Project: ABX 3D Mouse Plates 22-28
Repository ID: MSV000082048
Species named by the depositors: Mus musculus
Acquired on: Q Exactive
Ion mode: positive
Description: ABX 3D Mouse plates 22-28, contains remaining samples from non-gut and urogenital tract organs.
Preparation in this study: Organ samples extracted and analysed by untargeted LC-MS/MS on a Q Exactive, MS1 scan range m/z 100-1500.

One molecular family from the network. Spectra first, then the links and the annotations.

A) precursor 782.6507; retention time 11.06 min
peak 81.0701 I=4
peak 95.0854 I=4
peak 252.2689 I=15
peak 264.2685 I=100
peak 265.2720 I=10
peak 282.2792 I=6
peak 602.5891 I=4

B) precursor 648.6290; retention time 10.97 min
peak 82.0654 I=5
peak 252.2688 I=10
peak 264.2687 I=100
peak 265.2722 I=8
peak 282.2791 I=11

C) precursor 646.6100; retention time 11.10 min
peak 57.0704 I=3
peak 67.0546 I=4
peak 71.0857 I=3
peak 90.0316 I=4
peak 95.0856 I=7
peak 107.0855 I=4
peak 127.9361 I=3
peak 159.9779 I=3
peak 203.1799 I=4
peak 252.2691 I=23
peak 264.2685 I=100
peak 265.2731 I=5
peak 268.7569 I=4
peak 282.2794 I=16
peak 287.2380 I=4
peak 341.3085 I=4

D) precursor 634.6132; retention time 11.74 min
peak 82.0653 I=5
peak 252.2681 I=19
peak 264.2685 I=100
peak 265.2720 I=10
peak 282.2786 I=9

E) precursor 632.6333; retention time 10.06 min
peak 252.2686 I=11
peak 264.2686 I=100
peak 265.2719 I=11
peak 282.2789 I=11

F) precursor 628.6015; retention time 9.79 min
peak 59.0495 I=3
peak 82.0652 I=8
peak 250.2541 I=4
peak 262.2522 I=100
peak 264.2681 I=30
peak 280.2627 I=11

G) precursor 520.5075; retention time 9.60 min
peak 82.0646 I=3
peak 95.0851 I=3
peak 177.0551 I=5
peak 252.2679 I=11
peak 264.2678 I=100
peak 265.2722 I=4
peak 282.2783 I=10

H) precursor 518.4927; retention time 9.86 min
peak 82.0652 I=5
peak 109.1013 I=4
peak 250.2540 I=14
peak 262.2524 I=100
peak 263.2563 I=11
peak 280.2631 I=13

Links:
E vs G: delta m/z 112.1258, +C8H16
G vs H: delta m/z 2.0148, +H2
B vs E: delta m/z 15.9957, +O
C vs E: delta m/z 13.9767, +O -H2
F vs H: delta m/z 110.1088, +C8H14
B vs D: delta m/z 14.0158, +CH2
A vs B: delta m/z 134.0217, +C4H6O5

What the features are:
G: ceramide; Cer 18:1;O2/16:0; C34H67NO3; [M+H-H2O]+.
E: [M+H-H2O]+ of Cer 18:1;O2/24:0, C42H83NO3 (rule-based lipid annotation).
H: Ion formula C34H64NO2+; adduct and structure open.
B: [M+H]+ of Cer 18:1;O2/24:1, C42H81NO3 (rule-based lipid annotation). Double-bond positions are not determined.
C: Level 3: Cer 18:1;O2/24:2 | C42H79NO3 | [M+H]+.
F: Ion formula C42H78NO2+; adduct and structure open. Confidence 1.00.
D: Cer 18:1;O2/23:1, C41H79NO3, [M+H]+; ceramide by its class-specific fragments.
A: Level 3: HexCer 18:1;O2/22:1 | C46H87NO8 | [M+H]+.
